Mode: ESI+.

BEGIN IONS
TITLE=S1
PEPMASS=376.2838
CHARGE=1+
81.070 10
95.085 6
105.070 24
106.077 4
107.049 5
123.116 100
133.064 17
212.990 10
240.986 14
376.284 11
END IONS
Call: The ion is C23H38NO3+. Elutes at 789 s.
Peak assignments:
- 376.284: C23H38NO3+ precursor
- 133.064: C9H9O+
- 123.116: C9H15+
- 107.049: C7H7O+
- 105.070: C8H9+
- 95.085: C7H11+
- 81.070: C6H9+

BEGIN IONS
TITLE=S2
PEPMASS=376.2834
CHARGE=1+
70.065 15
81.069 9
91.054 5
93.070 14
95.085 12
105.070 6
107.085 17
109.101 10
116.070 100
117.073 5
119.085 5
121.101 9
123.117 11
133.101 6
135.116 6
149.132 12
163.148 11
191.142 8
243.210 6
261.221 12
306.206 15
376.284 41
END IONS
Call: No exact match. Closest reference: FA 18:3 amide of leucine ([M+H]+ 392.3159), shifted by -16.0313 (-CH4). That gives C23H37NO3 ([M+H]+). The link is tentative. Elutes at 768 s.
Peak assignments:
- 376.284: C23H38NO3+ precursor
- 261.221: C18H29O+ loss of C5H9NO2
- 243.210: C18H27+ loss of C5H11NO3
- 163.148: C12H19+
- 149.132: C11H17+
- 135.116: C10H15+
- 133.101: C10H13+
- 121.101: C9H13+
- 119.085: C9H11+
- 116.070: C5H10NO2+
- 109.101: C8H13+
- 107.085: C8H11+
- 105.070: C8H9+
- 95.085: C7H11+
- 93.070: C7H9+
- 91.054: C7H7+
- 81.069: C6H9+
- 70.065: C4H8N+

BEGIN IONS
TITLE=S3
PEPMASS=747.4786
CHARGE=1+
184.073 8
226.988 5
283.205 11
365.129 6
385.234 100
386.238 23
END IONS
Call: The ion is C44H68NaO8+. Elutes at 775 s.
Peak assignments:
- 283.205: C20H27O+

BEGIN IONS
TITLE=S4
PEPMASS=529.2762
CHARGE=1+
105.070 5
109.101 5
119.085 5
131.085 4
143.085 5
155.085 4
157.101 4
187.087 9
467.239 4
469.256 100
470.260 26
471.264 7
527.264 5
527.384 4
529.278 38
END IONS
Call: Likely formula C28H42O8 ([M+Na]+, ion C28H42NaO8+). Elutes at 768 s.
Peak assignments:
- 529.278: C28H42NaO8+ precursor
- 467.239: C26H36NaO6+ loss of C2H6O2
- 157.101: C12H13+
- 155.085: C12H11+
- 143.085: C11H11+
- 131.085: C10H11+
- 119.085: C9H11+
- 109.101: C8H13+
- 105.070: C8H9+

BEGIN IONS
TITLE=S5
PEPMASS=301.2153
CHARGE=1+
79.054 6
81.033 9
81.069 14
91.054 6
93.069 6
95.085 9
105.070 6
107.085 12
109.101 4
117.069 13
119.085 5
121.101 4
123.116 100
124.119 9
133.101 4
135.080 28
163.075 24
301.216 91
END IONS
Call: The ion is C20H29O2+. Elutes at 728 s.
Peak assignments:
- 301.216: C20H29O2+ precursor
- 163.075: C10H11O2+ loss of C10H18
- 135.080: C9H11O+ loss of C11H18O
- 133.101: C10H13+ loss of C10H16O2
- 123.116: C9H15+ loss of C11H14O2
- 121.101: C9H13+ loss of C11H16O2
- 119.085: C9H11+ loss of C11H18O2
- 117.069: C9H9+ loss of C11H20O2
- 109.101: C8H13+ loss of C12H16O2
- 107.085: C8H11+ loss of C12H18O2
- 105.070: C8H9+ loss of C12H20O2
- 95.085: C7H11+
- 93.069: C7H9+
- 91.054: C7H7+
- 81.069: C6H9+
- 81.033: C5H5O+
- 79.054: C6H7+

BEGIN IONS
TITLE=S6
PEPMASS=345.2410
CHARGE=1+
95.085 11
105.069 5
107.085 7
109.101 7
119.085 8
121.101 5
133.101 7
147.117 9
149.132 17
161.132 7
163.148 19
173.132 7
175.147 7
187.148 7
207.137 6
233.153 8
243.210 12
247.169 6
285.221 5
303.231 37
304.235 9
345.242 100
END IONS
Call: The ion is C22H33O3+. Elutes at 774 s.
Peak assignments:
- 345.242: C22H33O3+ precursor
- 303.231: C20H31O2+ loss of C2H2O
- 285.221: C20H29O+ loss of C2H4O2
- 247.169: C16H23O2+ loss of C6H10O
- 243.210: C18H27+ loss of C4H6O3
- 233.153: C15H21O2+ loss of C7H12O
- 207.137: C13H19O2+ loss of C9H14O
- 187.148: C14H19+ loss of C8H14O3
- 175.147: C13H19+ loss of C9H14O3
- 173.132: C13H17+ loss of C9H16O3
- 163.148: C12H19+ loss of C10H14O3
- 161.132: C12H17+ loss of C10H16O3
- 149.132: C11H17+ loss of C11H16O3
- 147.117: C11H15+ loss of C11H18O3
- 133.101: C10H13+
- 121.101: C9H13+
- 119.085: C9H11+
- 109.101: C8H13+
- 107.085: C8H11+
- 105.069: C8H9+
- 95.085: C7H11+

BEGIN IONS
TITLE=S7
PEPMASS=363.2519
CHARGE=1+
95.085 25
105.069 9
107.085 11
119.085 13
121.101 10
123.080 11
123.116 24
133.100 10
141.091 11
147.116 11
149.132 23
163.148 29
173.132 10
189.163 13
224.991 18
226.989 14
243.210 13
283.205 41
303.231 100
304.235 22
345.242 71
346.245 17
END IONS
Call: The ion is C22H35O4+. Elutes at 777 s.
Peak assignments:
- 345.242: C22H33O3+ loss of H2O
- 303.231: C20H31O2+ loss of C2H4O2
- 283.205: C20H27O+ loss of C2H8O3
- 243.210: C18H27+ loss of C4H8O4
- 189.163: C14H21+ loss of C8H14O4
- 173.132: C13H17+ loss of C9H18O4
- 163.148: C12H19+
- 149.132: C11H17+
- 147.116: C11H15+
- 141.091: C8H13O2+
- 133.100: C10H13+
- 123.116: C9H15+
- 123.080: C8H11O+
- 121.101: C9H13+
- 119.085: C9H11+
- 107.085: C8H11+
- 105.069: C8H9+
- 95.085: C7H11+

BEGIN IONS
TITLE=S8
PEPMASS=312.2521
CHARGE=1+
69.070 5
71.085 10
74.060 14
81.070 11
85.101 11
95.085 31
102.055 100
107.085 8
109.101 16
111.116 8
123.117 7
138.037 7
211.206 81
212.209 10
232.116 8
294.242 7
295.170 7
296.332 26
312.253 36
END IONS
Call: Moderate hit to C14-homoserine lactone, CCCCCCCCCCCCCC(=O)NC1CCOC1=O; C18H33NO3 as [M+H]+. The formula is firmer than the structure. The spectrum does not place double bonds or branches. Compound class: Carboxylic acids and derivatives. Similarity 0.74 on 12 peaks. Elutes at 740 s.
Peak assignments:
- 312.253: C18H34NO3+ precursor
- 294.242: C18H32NO2+ loss of H2O
- 211.206: C14H27O+ loss of C4H7NO2
- 123.117: C9H15+ loss of C9H19NO3
- 111.116: C8H15+
- 109.101: C8H13+
- 102.055: C4H8NO2+
- 95.085: C7H11+
- 85.101: C6H13+
- 81.070: C6H9+
- 74.060: C3H8NO+
- 71.085: C5H11+
- 69.070: C5H9+

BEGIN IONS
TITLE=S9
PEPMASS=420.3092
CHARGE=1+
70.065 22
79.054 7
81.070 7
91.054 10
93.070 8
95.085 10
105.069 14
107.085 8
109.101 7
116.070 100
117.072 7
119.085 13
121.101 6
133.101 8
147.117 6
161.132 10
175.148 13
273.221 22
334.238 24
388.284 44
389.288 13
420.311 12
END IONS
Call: Likely formula C25H41NO4 ([M+H]+, ion C25H42NO4+). Elutes at 744 s.
Peak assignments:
- 420.311: C25H42NO4+ precursor
- 388.284: C24H38NO3+ loss of CH4O
- 334.238: C20H32NO3+ loss of C5H10O
- 273.221: C19H29O+ loss of C6H13NO3
- 175.148: C13H19+
- 161.132: C12H17+
- 147.117: C11H15+
- 133.101: C10H13+
- 121.101: C9H13+
- 119.085: C9H11+
- 116.070: C5H10NO2+
- 109.101: C8H13+
- 107.085: C8H11+
- 105.069: C8H9+
- 95.085: C7H11+
- 93.070: C7H9+
- 91.054: C7H7+
- 81.070: C6H9+
- 79.054: C6H7+
- 70.065: C4H8N+

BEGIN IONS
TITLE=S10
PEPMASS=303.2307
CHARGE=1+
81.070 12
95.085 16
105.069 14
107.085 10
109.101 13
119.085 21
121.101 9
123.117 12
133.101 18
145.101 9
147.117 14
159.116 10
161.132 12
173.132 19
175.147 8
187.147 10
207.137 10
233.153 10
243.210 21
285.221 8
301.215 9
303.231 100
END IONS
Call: The ion is C20H31O2+. Elutes at 752 s.
Peak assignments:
- 303.231: C20H31O2+ precursor
- 285.221: C20H29O+ loss of H2O
- 243.210: C18H27+ loss of C2H4O2
- 233.153: C15H21O2+ loss of C5H10
- 207.137: C13H19O2+ loss of C7H12
- 187.147: C14H19+ loss of C6H12O2
- 175.147: C13H19+ loss of C7H12O2
- 173.132: C13H17+ loss of C7H14O2
- 161.132: C12H17+ loss of C8H14O2
- 159.116: C12H15+ loss of C8H16O2
- 147.117: C11H15+ loss of C9H16O2
- 145.101: C11H13+ loss of C9H18O2
- 133.101: C10H13+ loss of C10H18O2
- 123.117: C9H15+ loss of C11H16O2
- 121.101: C9H13+ loss of C11H18O2
- 119.085: C9H11+ loss of C11H20O2
- 109.101: C8H13+ loss of C12H18O2
- 107.085: C8H11+ loss of C12H20O2
- 105.069: C8H9+ loss of C12H22O2
- 95.085: C7H11+
- 81.070: C6H9+

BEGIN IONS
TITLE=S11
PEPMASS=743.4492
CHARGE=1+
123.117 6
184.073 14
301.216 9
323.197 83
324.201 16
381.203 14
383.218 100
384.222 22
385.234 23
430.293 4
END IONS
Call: The ion is C44H64NaO8+. Elutes at 727 s.
Peak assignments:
- 385.234: C22H34NaO4+
- 383.218: C22H32NaO4+
- 323.197: C20H28NaO2+
- 301.216: C20H29O2+
- 184.073: C9H12O4+•
- 123.117: C9H15+

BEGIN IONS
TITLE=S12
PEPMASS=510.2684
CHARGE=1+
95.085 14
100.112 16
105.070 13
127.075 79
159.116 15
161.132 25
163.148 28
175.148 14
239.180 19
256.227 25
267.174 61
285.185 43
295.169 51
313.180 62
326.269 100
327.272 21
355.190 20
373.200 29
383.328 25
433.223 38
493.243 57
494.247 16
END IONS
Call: The ion is C26H40NO9+. Elutes at 742 s.
Peak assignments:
- 493.243: C26H37O9+ loss of NH3
- 433.223: C24H33O7+ loss of C2H7NO2
- 373.200: C22H29O5+ loss of C4H11NO4
- 326.269: C19H36NO3+ loss of C7H4O6
- 313.180: C20H25O3+ loss of C6H15NO6
- 285.185: C19H25O2+
- 267.174: C19H23O+
- 256.227: C15H30NO2+
- 239.180: C18H23+
- 175.148: C13H19+
- 163.148: C12H19+
- 161.132: C12H17+
- 159.116: C12H15+
- 127.075: C7H11O2+
- 105.070: C8H9+
- 95.085: C7H11+

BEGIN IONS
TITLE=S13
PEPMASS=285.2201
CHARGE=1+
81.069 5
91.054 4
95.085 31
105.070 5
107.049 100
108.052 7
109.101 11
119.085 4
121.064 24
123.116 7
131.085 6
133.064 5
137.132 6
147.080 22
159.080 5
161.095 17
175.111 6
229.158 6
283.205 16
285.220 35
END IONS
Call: The ion is C20H29O+. Elutes at 780 s.
Peak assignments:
- 285.220: C20H29O+ precursor
- 229.158: C16H21O+ loss of C4H8
- 175.111: C12H15O+ loss of C8H14
- 161.095: C11H13O+ loss of C9H16
- 159.080: C11H11O+ loss of C9H18
- 147.080: C10H11O+ loss of C10H18
- 137.132: C10H17+ loss of C10H12O
- 133.064: C9H9O+ loss of C11H20
- 131.085: C10H11+ loss of C10H18O
- 123.116: C9H15+ loss of C11H14O
- 121.064: C8H9O+ loss of C12H20
- 119.085: C9H11+ loss of C11H18O
- 109.101: C8H13+ loss of C12H16O
- 107.049: C7H7O+ loss of C13H22
- 105.070: C8H9+ loss of C12H20O
- 95.085: C7H11+ loss of C13H18O
- 91.054: C7H7+ loss of C13H22O
- 81.069: C6H9+

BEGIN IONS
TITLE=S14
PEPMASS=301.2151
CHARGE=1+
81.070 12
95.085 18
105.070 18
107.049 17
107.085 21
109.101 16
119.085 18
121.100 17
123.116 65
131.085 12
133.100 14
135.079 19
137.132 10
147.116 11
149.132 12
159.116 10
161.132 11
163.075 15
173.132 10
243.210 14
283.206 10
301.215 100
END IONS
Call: The ion is C20H29O2+. Elutes at 766 s.
Peak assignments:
- 301.215: C20H29O2+ precursor
- 283.206: C20H27O+ loss of H2O
- 243.210: C18H27+ loss of C2H2O2
- 173.132: C13H17+ loss of C7H12O2
- 163.075: C10H11O2+ loss of C10H18
- 161.132: C12H17+ loss of C8H12O2
- 159.116: C12H15+ loss of C8H14O2
- 149.132: C11H17+ loss of C9H12O2
- 147.116: C11H15+ loss of C9H14O2
- 137.132: C10H17+ loss of C10H12O2
- 135.079: C9H11O+ loss of C11H18O
- 133.100: C10H13+ loss of C10H16O2
- 131.085: C10H11+ loss of C10H18O2
- 123.116: C9H15+ loss of C11H14O2
- 121.100: C9H13+ loss of C11H16O2
- 119.085: C9H11+ loss of C11H18O2
- 109.101: C8H13+ loss of C12H16O2
- 107.085: C8H11+ loss of C12H18O2
- 107.049: C7H7O+ loss of C13H22O
- 105.070: C8H9+ loss of C12H20O2
- 95.085: C7H11+
- 81.070: C6H9+

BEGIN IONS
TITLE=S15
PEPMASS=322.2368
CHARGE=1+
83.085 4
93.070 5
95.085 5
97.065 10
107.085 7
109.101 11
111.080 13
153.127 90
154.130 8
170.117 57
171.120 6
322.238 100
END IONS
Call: The ion is C19H32NO3+. Elutes at 754 s.
Peak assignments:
- 322.238: C19H32NO3+ precursor
- 170.117: C9H16NO2+ loss of C10H16O
- 153.127: C10H17O+ loss of C9H15NO2
- 111.080: C7H11O+
- 109.101: C8H13+
- 107.085: C8H11+
- 97.065: C6H9O+
- 95.085: C7H11+
- 93.070: C7H9+
- 83.085: C6H11+

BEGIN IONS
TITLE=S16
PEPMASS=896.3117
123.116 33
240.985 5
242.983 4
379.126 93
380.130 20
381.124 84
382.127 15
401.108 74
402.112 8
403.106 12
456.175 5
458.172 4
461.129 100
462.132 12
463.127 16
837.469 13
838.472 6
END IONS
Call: No confident match or formula. Elutes at 801 s.

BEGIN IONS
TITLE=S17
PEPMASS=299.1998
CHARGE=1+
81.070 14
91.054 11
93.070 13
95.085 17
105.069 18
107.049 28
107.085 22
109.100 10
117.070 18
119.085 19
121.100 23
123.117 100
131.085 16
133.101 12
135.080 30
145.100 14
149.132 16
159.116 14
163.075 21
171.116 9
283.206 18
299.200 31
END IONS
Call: The ion is C20H27O2+. Likely class: Prenol lipids. Elutes at 760 s.
Peak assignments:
- 299.200: C20H27O2+ precursor
- 171.116: C13H15+ loss of C7H12O2
- 163.075: C10H11O2+ loss of C10H16
- 159.116: C12H15+ loss of C8H12O2
- 149.132: C11H17+ loss of C9H10O2
- 145.100: C11H13+ loss of C9H14O2
- 135.080: C9H11O+ loss of C11H16O
- 133.101: C10H13+ loss of C10H14O2
- 131.085: C10H11+ loss of C10H16O2
- 123.117: C9H15+ loss of C11H12O2
- 121.100: C9H13+ loss of C11H14O2
- 119.085: C9H11+ loss of C11H16O2
- 117.070: C9H9+ loss of C11H18O2
- 109.100: C8H13+ loss of C12H14O2
- 107.085: C8H11+ loss of C12H16O2
- 107.049: C7H7O+ loss of C13H20O
- 105.069: C8H9+ loss of C12H18O2
- 95.085: C7H11+
- 93.070: C7H9+
- 91.054: C7H7+
- 81.070: C6H9+

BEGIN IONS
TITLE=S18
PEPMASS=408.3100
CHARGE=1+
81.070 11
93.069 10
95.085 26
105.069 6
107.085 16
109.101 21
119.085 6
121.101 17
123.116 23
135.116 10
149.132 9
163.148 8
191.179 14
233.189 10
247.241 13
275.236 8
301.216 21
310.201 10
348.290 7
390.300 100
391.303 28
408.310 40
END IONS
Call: The ion is C24H42NO4+. Elutes at 728 s.
Peak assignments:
- 408.310: C24H42NO4+ precursor
- 390.300: C24H40NO3+ loss of H2O
- 348.290: C22H38NO2+ loss of C2H4O2
- 310.201: C17H28NO4+ loss of C7H14
- 275.236: C19H31O+ loss of C5H11NO3
- 247.241: C18H31+ loss of C6H11NO4
- 233.189: C16H25O+ loss of C8H17NO3
- 191.179: C14H23+
- 163.148: C12H19+
- 149.132: C11H17+
- 135.116: C10H15+
- 123.116: C9H15+
- 121.101: C9H13+
- 119.085: C9H11+
- 109.101: C8H13+
- 107.085: C8H11+
- 105.069: C8H9+
- 95.085: C7H11+
- 93.069: C7H9+
- 81.070: C6H9+

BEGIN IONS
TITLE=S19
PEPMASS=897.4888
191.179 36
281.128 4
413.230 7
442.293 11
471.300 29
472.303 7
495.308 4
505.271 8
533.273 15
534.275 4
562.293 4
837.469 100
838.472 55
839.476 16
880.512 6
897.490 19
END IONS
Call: Unassigned. Elutes at 787 s.

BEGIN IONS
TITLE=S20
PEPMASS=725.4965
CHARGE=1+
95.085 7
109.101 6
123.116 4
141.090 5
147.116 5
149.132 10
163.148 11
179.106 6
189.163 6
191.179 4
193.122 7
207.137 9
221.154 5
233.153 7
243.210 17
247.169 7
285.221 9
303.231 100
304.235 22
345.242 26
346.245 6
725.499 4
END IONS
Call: The ion is C44H69O8+. Elutes at 775 s.
Peak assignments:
- 725.499: C44H69O8+ precursor
- 345.242: C22H33O3+
- 303.231: C20H31O2+
- 285.221: C20H29O+
- 247.169: C16H23O2+
- 243.210: C18H27+
- 233.153: C15H21O2+
- 221.154: C14H21O2+
- 207.137: C13H19O2+
- 193.122: C12H17O2+
- 191.179: C14H23+
- 189.163: C14H21+
- 179.106: C11H15O2+
- 163.148: C12H19+
- 149.132: C11H17+
- 147.116: C11H15+
- 141.090: C8H13O2+
- 123.116: C9H15+
- 109.101: C8H13+
- 95.085: C7H11+

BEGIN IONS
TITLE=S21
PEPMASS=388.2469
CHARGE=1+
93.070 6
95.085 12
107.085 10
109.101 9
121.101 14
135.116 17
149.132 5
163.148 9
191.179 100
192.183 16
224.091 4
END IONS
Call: The ion is C23H34NO4+. Elutes at 744 s.
Peak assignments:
- 224.091: C11H14NO4+ loss of C12H20
- 191.179: C14H23+ loss of C9H11NO4
- 163.148: C12H19+
- 149.132: C11H17+
- 135.116: C10H15+
- 121.101: C9H13+
- 109.101: C8H13+
- 107.085: C8H11+
- 95.085: C7H11+
- 93.070: C7H9+

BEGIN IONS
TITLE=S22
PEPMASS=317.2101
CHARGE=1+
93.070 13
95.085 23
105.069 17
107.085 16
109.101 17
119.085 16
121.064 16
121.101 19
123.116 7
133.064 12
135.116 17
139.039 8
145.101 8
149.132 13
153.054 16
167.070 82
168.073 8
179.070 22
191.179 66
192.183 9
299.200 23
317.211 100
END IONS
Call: The ion is C20H29O3+. Elutes at 749 s.
Peak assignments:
- 317.211: C20H29O3+ precursor
- 299.200: C20H27O2+ loss of H2O
- 191.179: C14H23+ loss of C6H6O3
- 179.070: C10H11O3+ loss of C10H18
- 167.070: C9H11O3+ loss of C11H18
- 153.054: C8H9O3+ loss of C12H20
- 149.132: C11H17+ loss of C9H12O3
- 145.101: C11H13+ loss of C9H16O3
- 139.039: C7H7O3+ loss of C13H22
- 135.116: C10H15+ loss of C10H14O3
- 133.064: C9H9O+ loss of C11H20O2
- 123.116: C9H15+ loss of C11H14O3
- 121.101: C9H13+ loss of C11H16O3
- 121.064: C8H9O+ loss of C12H20O2
- 119.085: C9H11+ loss of C11H18O3
- 109.101: C8H13+
- 107.085: C8H11+
- 105.069: C8H9+
- 95.085: C7H11+
- 93.070: C7H9+

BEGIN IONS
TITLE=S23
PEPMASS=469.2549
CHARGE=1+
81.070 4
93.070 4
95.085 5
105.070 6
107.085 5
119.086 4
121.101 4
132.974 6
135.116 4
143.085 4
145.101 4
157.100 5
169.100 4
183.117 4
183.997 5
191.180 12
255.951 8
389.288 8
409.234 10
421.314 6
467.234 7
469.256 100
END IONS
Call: Likely formula C26H38O6 ([M+Na]+, ion C26H38NaO6+). Elutes at 790 s.
Peak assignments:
- 469.256: C26H38NaO6+ precursor
- 409.234: C24H34NaO4+ loss of C2H4O2
- 191.180: C14H23+
- 183.117: C14H15+
- 169.100: C13H13+
- 157.100: C12H13+
- 145.101: C11H13+
- 143.085: C11H11+
- 135.116: C10H15+
- 132.974: CH2NaO6+
- 121.101: C9H13+
- 119.086: C9H11+
- 107.085: C8H11+
- 105.070: C8H9+
- 95.085: C7H11+
- 93.070: C7H9+
- 81.070: C6H9+

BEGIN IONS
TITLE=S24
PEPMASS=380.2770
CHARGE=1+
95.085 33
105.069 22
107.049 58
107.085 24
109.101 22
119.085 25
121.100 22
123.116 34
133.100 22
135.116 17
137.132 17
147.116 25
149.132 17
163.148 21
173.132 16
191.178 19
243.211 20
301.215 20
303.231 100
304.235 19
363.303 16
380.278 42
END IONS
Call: Likely formula C22H34O4 ([M+NH4]+, ion C22H38NO4+). Elutes at 775 s.
Peak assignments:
- 380.278: C22H38NO4+ precursor
- 303.231: C20H31O2+ loss of C2H7NO2
- 301.215: C20H29O2+ loss of C2H9NO2
- 243.211: C18H27+ loss of C4H11NO4
- 191.178: C14H23+ loss of C8H15NO4
- 173.132: C13H17+
- 163.148: C12H19+
- 149.132: C11H17+
- 147.116: C11H15+
- 137.132: C10H17+
- 135.116: C10H15+
- 133.100: C10H13+
- 123.116: C9H15+
- 121.100: C9H13+
- 119.085: C9H11+
- 109.101: C8H13+
- 107.085: C8H11+
- 107.049: C7H7O+
- 105.069: C8H9+
- 95.085: C7H11+

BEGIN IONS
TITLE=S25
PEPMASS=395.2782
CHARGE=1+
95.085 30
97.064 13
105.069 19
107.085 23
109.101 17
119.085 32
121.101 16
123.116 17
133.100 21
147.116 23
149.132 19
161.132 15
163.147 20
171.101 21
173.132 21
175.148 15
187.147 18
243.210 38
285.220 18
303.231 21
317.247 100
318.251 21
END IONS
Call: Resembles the [M+H]+ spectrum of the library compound (C=C1CCC2C(C)(C)CCCC2(C)C1CCC(=CC(=O)OC)COC(C)=O, m/z 377.2686); the precursor differs by +H2O. That gives C23H39O5+. Suggests water added: a hydrated form, or a less dehydrated ion of the same compound. The link is tentative. Elutes at 723 s.
Peak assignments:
- 317.247: C21H33O2+ loss of C2H6O3
- 303.231: C20H31O2+ loss of C3H8O3
- 285.220: C20H29O+ loss of C3H10O4
- 243.210: C18H27+ loss of C5H12O5
- 187.147: C14H19+
- 175.148: C13H19+
- 173.132: C13H17+
- 171.101: C9H15O3+
- 163.147: C12H19+
- 161.132: C12H17+
- 149.132: C11H17+
- 147.116: C11H15+
- 133.100: C10H13+
- 123.116: C9H15+
- 121.101: C9H13+
- 119.085: C9H11+
- 109.101: C8H13+
- 107.085: C8H11+
- 105.069: C8H9+
- 95.085: C7H11+

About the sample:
Species: Dendrilla (sponge)
Sample: setting: Solomon Islands; material: frozen sponge tissue; method: C18 reversed phase, positive ESI, Bruker ImpactII Qq-TOF; extract: dichloromethane-methanol (1:1)
Title: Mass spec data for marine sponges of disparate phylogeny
Tags: Marine sponge, Natural products
